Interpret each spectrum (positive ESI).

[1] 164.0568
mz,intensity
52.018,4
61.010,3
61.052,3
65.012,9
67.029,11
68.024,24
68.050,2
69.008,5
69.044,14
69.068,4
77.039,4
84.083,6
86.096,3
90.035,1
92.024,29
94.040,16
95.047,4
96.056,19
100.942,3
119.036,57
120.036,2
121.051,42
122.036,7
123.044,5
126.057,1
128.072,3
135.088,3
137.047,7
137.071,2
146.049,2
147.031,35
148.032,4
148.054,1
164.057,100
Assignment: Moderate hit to Pterin, Nc1nc2nccnc2c(=O)[nH]1; C6H5N5O as [M+H]+. The formula is firmer than the structure. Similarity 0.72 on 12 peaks. Observed at 2.5 min.
Peak assignments: 164.057 = C6H6N5O+ (precursor); 137.047 = C5H5N4O+; 122.036 = C5H4N3O+; 121.051 = C5H5N4+; 119.036 = C5H3N4+; 96.056 = C4H6N3+; 94.040 = C4H4N3+; 92.024 = C4H2N3+; 69.044 = C3H5N2+; 67.029 = C3H3N2+

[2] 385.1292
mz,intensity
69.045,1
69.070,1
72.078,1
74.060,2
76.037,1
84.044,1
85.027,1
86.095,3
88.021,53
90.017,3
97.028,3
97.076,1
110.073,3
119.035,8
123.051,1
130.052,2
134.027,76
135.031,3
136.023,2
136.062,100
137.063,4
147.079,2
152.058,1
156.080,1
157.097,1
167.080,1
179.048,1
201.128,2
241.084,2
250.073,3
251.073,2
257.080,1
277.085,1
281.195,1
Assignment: Level 2: S-adenosylhomocysteine | C14H20N6O5S | [M+H]+ | Nc1ncnc2c1ncn2C1OC(CSCCC(N)C(=O)O)C(O)C1O. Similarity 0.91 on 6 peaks. Observed at 2.5 min.
Peak assignments: 136.062 = C5H6N5+ protonated adenine; 134.027 = C4H8NO2S+; 119.035 = C5H3N4+; 97.028 = C5H5O2+; 88.021 = C3H6NS+

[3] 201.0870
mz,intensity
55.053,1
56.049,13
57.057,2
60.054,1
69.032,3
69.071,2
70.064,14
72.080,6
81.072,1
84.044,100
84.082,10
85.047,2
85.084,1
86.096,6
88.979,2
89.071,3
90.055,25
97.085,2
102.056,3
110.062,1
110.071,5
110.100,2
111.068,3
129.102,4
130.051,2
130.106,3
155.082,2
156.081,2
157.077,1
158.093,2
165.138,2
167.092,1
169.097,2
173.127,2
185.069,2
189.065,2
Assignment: Composition C8H13N2O4+; not identified further. Observed at 2.5 min.
Peak assignments: 90.055 = C3H8NO2+; 86.096 = C5H12N+; 84.082 = C5H10N+; 84.044 = C4H6NO+; 72.080 = C4H10N+; 70.064 = C4H8N+; 56.049 = C3H6N+
Chance of each structure: 2-[[(2S)-5-oxopyrrolidine-2-carbonyl]amino]propanoic acid, CC(NC(=O)C1CCC(=O)N1)C(=O)O as [M+H]+ 0.39; r-glutamyl alanine, CC(NC(=O)C(N)CCC(=O)O)C(=O)O as [M+H-H2O]+ 0.10; not listed 0.51

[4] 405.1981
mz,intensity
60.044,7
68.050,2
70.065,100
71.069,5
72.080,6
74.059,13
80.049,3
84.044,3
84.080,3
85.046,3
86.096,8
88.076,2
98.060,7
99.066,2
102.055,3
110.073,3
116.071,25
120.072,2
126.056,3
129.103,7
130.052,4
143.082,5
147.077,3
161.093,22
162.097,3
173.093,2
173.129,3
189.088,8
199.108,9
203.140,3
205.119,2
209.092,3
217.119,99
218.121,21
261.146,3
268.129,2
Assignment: Likely formula C16H28N4O8 ([M+H]+, ion C16H29N4O8+). Observed at 2.5 min.
Peak assignments: 217.119 = C9H17N2O4+; 199.108 = C9H15N2O3+; 189.088 = C7H13N2O4+; 161.093 = C6H13N2O3+; 143.082 = C6H11N2O2+; 129.103 = C6H13N2O+; 116.071 = C5H10NO2+; 98.060 = C5H8NO+; 86.096 = C5H12N+; 72.080 = C4H10N+; 70.065 = C4H8N+; 60.044 = C2H6NO+
Chance of each structure for C16H28N4O8 [M+H]+: CC(O)C(NC(=O)C1CCCN1C(=O)C(NC(=O)C(N)CO)C(C)O)C(=O)O (in silico) 0.18; not listed 0.82

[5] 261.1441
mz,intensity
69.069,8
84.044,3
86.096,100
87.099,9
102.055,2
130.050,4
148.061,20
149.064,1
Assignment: Composition C11H21N2O5+; not identified further. Observed at 2.5 min.
Peak assignments: 148.061 = C5H10NO4+; 86.096 = C5H12N+; 69.069 = C5H9+

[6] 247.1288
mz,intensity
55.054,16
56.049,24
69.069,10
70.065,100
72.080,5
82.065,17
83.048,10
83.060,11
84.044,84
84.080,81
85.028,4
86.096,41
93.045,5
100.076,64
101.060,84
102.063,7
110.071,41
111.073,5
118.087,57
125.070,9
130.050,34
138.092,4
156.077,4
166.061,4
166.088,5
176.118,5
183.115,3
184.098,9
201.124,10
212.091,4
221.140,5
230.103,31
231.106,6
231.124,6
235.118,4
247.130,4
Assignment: Likely formula C10H18N2O5 ([M+H]+, ion C10H19N2O5+). Likely class: Carboxylic acids and derivatives. Observed at 2.5 min.
Peak assignments: 247.130 = C10H19N2O5+ (precursor); 230.103 = C10H16NO5+; 201.124 = C9H17N2O3+; 130.050 = C5H8NO3+; 125.070 = C6H9N2O+; 118.087 = C5H12NO2+; 101.060 = C5H9O2+; 100.076 = C5H10NO+; 93.045 = C5H5N2+; 85.028 = C4H5O2+; 84.080 = C5H10N+; 84.044 = C4H6NO+; 83.060 = C4H7N2+; 83.048 = C5H7O+; 82.065 = C5H8N+; 72.080 = C4H10N+; 70.065 = C4H8N+; 69.069 = C5H9+; 56.049 = C3H6N+; 55.054 = C4H7+
Chance of each structure for C10H18N2O5 [M+H]+: 2-(5-aminopentanoylamino)pentanedioic acid, NCCCCC(=O)NC(CCC(=O)O)C(=O)O 0.23; gamma-glutamylvaline, CC(C)C(NC(=O)CCC(N)C(=O)O)C(=O)O 0.07; not listed 0.70

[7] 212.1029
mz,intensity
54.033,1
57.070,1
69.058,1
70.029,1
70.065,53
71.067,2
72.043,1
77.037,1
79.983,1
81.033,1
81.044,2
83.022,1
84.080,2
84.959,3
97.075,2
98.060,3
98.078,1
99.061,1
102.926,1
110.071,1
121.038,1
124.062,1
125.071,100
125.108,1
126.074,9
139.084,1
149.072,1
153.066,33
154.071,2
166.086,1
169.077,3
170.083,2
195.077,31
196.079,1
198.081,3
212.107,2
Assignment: Likely formula C9H13N3O3 ([M+H]+, ion C9H14N3O3+). Likely class: Carboxylic acids and derivatives. Observed at 2.5 min.
Peak assignments: 195.077 = C9H11N2O3+; 153.066 = C7H9N2O2+; 125.071 = C6H9N2O+; 70.065 = C4H8N+
Chance of each structure for C9H13N3O3 [M+H]+: NC(=O)CC1NC(=O)C2CCCN2C1=O (in silico) 0.12; not listed 0.88

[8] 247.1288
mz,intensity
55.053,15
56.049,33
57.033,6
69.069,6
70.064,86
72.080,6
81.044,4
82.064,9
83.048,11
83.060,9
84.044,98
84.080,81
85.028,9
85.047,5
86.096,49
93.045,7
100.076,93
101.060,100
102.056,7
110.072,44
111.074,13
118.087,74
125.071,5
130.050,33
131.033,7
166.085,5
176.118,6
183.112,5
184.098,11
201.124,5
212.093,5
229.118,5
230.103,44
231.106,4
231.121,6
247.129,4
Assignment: Likely formula C10H18N2O5 ([M+H]+, ion C10H19N2O5+). Observed at 2.5 min.
Peak assignments: 247.129 = C10H19N2O5+ (precursor); 230.103 = C10H16NO5+; 229.118 = C10H17N2O4+; 212.093 = C10H14NO4+; 201.124 = C9H17N2O3+; 184.098 = C9H14NO3+; 183.112 = C9H15N2O2+; 131.033 = C5H7O4+; 130.050 = C5H8NO3+; 125.071 = C6H9N2O+; 118.087 = C5H12NO2+; 102.056 = C4H8NO2+; 101.060 = C5H9O2+; 100.076 = C5H10NO+; 93.045 = C5H5N2+; 86.096 = C5H12N+; 85.028 = C4H5O2+; 84.080 = C5H10N+; 84.044 = C4H6NO+; 83.060 = C4H7N2+; 83.048 = C5H7O+; 81.044 = C4H5N2+; 72.080 = C4H10N+; 70.064 = C4H8N+; 57.033 = C3H5O+; 56.049 = C3H6N+
Chance of each structure for C10H18N2O5 [M+H]+: 2-(5-aminopentanoylamino)pentanedioic acid, NCCCCC(=O)NC(CCC(=O)O)C(=O)O 0.23; gamma-glutamylvaline, CC(C)C(NC(=O)CCC(N)C(=O)O)C(=O)O 0.07; not listed 0.70

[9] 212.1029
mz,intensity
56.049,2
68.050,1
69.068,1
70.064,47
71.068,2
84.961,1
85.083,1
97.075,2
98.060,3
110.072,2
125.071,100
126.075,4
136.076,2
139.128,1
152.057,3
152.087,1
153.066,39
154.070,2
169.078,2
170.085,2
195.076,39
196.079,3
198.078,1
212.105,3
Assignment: Likely formula C9H13N3O3 ([M+H]+, ion C9H14N3O3+). Likely class: Carboxylic acids and derivatives. Observed at 2.5 min.
Peak assignments: 212.105 = C9H14N3O3+ (precursor); 195.076 = C9H11N2O3+; 153.066 = C7H9N2O2+; 125.071 = C6H9N2O+; 70.064 = C4H8N+
Chance of each structure for C9H13N3O3 [M+H]+: NC(=O)CC1NC(=O)C2CCCN2C1=O (in silico) 0.12; not listed 0.88

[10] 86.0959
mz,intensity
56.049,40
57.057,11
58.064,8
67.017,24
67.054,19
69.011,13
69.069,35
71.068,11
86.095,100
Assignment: Composition C5H12N+; not identified further. Possibly formed in the source. Observed at 2.5 min.
Peak assignments: 69.069 = C5H9+; 56.049 = C3H6N+

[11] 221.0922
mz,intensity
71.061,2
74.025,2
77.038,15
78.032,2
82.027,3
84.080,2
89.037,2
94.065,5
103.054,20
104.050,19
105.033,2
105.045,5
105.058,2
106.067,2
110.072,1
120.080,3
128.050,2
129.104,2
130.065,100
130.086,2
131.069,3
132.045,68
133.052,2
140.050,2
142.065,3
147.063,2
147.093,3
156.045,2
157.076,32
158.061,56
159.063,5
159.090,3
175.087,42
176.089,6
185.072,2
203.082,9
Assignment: Likely formula C11H12N2O3 ([M+H]+, ion C11H13N2O3+). Observed at 2.5 min.
Peak assignments: 203.082 = C11H11N2O2+; 175.087 = C10H11N2O+; 158.061 = C10H8NO+; 157.076 = C10H9N2+; 132.045 = C8H6NO+; 130.065 = C9H8N+; 105.045 = C6H5N2+; 104.050 = C7H6N+; 103.054 = C8H7+; 94.065 = C6H8N+; 77.038 = C6H5+
Chance of each structure for C11H12N2O3 [M+H]+: Oxindolylalanine, NC(CC1C(=O)Nc2ccccc21)C(=O)O 0.26; 2-amino-3-(3-hydroxyindol-3-yl)propanoic acid, NC(CC1(O)C=Nc2ccccc21)C(=O)O 0.05; 2-(3-amino-2-oxo-3,4-dihydro-1H-quinolin-4-yl)acetic acid, NC1C(=O)Nc2ccccc2C1CC(=O)O 0.04; NC1CC2(O)C(O)c3ccccc3N2C1=O (in silico) 0.03; not listed 0.62

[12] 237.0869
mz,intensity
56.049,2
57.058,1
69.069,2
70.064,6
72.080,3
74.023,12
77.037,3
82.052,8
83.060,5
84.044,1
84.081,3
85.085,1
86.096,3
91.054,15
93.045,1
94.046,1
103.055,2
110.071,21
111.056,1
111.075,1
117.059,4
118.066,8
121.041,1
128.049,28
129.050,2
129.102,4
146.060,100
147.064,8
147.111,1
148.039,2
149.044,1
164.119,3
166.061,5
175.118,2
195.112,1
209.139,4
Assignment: Likely formula C11H12N2O4 ([M+H]+, ion C11H13N2O4+). Observed at 2.5 min.
Peak assignments: 146.060 = C9H8NO+; 128.049 = C9H6N+; 118.066 = C8H8N+; 91.054 = C7H7+; 83.060 = C4H7N2+; 74.023 = C2H4NO2+
Chance of each structure for C11H12N2O4 [M+H]+: 3-(3-hydroxy-2-oxo-2,3-dihydro-1H-indol-3-yl)-alanine, NC(CC1(O)C(=O)Nc2ccccc21)C(=O)O 0.29; O=C(O)C1CC2c3ccccc3N(O)C2(O)N1 0.09; O=C(O)C1CC2(O)c3cccc(O)c3NC2N1 0.05; 2-amino-3-[(3S)-3-hydroperoxyindol-3-yl]propanoic acid, NC(CC1(OO)C=Nc2ccccc21)C(=O)O 0.05; 2-amino-3-(1-hydroxy-2-oxo-3H-indol-3-yl)propanoic acid, NC(CC1C(=O)N(O)c2ccccc21)C(=O)O 0.05; not listed 0.47

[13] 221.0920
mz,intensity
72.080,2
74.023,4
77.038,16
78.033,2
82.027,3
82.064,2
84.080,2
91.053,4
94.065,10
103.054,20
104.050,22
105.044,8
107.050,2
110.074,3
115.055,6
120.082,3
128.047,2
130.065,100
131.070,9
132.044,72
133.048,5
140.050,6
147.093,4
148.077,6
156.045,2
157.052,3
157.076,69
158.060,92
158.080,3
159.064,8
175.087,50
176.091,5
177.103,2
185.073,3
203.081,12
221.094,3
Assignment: Likely formula C11H12N2O3 ([M+H]+, ion C11H13N2O3+). Observed at 2.5 min.
Peak assignments: 221.094 = C11H13N2O3+ (precursor); 203.081 = C11H11N2O2+; 175.087 = C10H11N2O+; 158.060 = C10H8NO+; 157.076 = C10H9N2+; 140.050 = C10H6N+; 132.044 = C8H6NO+; 130.065 = C9H8N+; 115.055 = C9H7+; 105.044 = C6H5N2+; 104.050 = C7H6N+; 103.054 = C8H7+; 94.065 = C6H8N+
Chance of each structure for C11H12N2O3 [M+H]+: Oxindolylalanine, NC(CC1C(=O)Nc2ccccc21)C(=O)O 0.26; 2-amino-3-(3-hydroxyindol-3-yl)propanoic acid, NC(CC1(O)C=Nc2ccccc21)C(=O)O 0.05; 2-(3-amino-2-oxo-3,4-dihydro-1H-quinolin-4-yl)acetic acid, NC1C(=O)Nc2ccccc2C1CC(=O)O 0.04; NC1CC2(O)C(O)c3ccccc3N2C1=O (in silico) 0.03; not listed 0.62

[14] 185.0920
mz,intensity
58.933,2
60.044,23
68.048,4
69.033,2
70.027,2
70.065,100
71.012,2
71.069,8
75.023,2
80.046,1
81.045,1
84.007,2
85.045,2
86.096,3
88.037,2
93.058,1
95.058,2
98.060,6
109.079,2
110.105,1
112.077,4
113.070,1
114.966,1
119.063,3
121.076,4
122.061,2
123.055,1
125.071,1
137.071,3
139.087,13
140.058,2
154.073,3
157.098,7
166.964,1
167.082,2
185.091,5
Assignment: Composition C8H13N2O3+; not identified further. Likely class: Carboxylic acids and derivatives. Observed at 2.5 min.
Peak assignments: 185.091 = C8H13N2O3+ (precursor); 157.098 = C7H13N2O2+; 139.087 = C7H11N2O+; 98.060 = C5H8NO+; 70.065 = C4H8N+; 60.044 = C2H6NO+
Chance of each structure for C8H12N2O3 [M+H]+: O=C1NC(CO)C(=O)N2CCCC12 0.47; not listed 0.53

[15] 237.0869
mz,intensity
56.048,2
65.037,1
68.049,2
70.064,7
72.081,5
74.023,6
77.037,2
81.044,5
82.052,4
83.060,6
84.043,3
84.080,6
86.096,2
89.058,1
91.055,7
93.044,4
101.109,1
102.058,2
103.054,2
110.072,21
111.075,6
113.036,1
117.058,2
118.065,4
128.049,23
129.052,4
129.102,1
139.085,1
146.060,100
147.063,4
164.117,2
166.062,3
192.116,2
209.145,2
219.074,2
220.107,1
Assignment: Likely formula C11H12N2O4 ([M+H]+, ion C11H13N2O4+). Observed at 2.5 min.
Peak assignments: 146.060 = C9H8NO+; 128.049 = C9H6N+; 91.055 = C7H7+; 84.080 = C5H10N+; 83.060 = C4H7N2+; 81.044 = C4H5N2+; 74.023 = C2H4NO2+; 70.064 = C4H8N+
Chance of each structure for C11H12N2O4 [M+H]+: 3-(3-hydroxy-2-oxo-2,3-dihydro-1H-indol-3-yl)-alanine, NC(CC1(O)C(=O)Nc2ccccc21)C(=O)O 0.29; O=C(O)C1CC2c3ccccc3N(O)C2(O)N1 0.09; O=C(O)C1CC2(O)c3cccc(O)c3NC2N1 0.05; 2-amino-3-[(3S)-3-hydroperoxyindol-3-yl]propanoic acid, NC(CC1(OO)C=Nc2ccccc21)C(=O)O 0.05; 2-amino-3-(1-hydroxy-2-oxo-3H-indol-3-yl)propanoic acid, NC(CC1C(=O)N(O)c2ccccc21)C(=O)O 0.05; not listed 0.47

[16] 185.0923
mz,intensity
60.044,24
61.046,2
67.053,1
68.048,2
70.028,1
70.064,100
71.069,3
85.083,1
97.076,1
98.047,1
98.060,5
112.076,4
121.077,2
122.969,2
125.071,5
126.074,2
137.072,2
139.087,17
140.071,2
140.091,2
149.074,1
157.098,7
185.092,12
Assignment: Composition C8H13N2O3+; not identified further. Observed at 2.5 min.
Peak assignments: 185.092 = C8H13N2O3+ (precursor); 157.098 = C7H13N2O2+; 139.087 = C7H11N2O+; 125.071 = C6H9N2O+; 98.060 = C5H8NO+; 70.064 = C4H8N+; 60.044 = C2H6NO+
Chance of each structure for C8H12N2O3 [M+H]+: O=C1NC(CO)C(=O)N2CCCC12 0.47; not listed 0.53

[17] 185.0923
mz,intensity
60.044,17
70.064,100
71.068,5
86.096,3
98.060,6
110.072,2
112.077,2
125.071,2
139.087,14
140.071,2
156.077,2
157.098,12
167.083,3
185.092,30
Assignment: Composition C8H13N2O3+; not identified further. Observed at 2.6 min.
Peak assignments: 185.092 = C8H13N2O3+ (precursor); 157.098 = C7H13N2O2+; 139.087 = C7H11N2O+; 98.060 = C5H8NO+; 70.064 = C4H8N+; 60.044 = C2H6NO+
Chance of each structure for C8H12N2O3 [M+H]+: O=C1NC(CO)C(=O)N2CCCC12 0.47; not listed 0.53

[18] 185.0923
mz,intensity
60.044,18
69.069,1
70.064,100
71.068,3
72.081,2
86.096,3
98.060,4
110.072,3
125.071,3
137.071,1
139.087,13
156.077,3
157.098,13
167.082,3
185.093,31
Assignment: Composition C8H13N2O3+; not identified further. Observed at 2.6 min.
Peak assignments: 185.093 = C8H13N2O3+ (precursor); 157.098 = C7H13N2O2+; 139.087 = C7H11N2O+; 98.060 = C5H8NO+; 70.064 = C4H8N+; 60.044 = C2H6NO+
Chance of each structure for C8H12N2O3 [M+H]+: O=C1NC(CO)C(=O)N2CCCC12 0.47; not listed 0.53

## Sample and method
Sample origin: Pseudomonas aeruginosa
Acquired on: timsTOF Pro
Study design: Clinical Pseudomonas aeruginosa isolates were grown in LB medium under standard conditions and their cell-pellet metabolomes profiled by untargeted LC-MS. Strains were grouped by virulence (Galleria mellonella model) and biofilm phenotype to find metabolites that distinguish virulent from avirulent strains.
Material: bacterial cell pellet
Medium: LB medium
Extract: methanol
Time: grown to OD600 about 2
Method: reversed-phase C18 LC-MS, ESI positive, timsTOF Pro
Strain: isolate MHH17767
Data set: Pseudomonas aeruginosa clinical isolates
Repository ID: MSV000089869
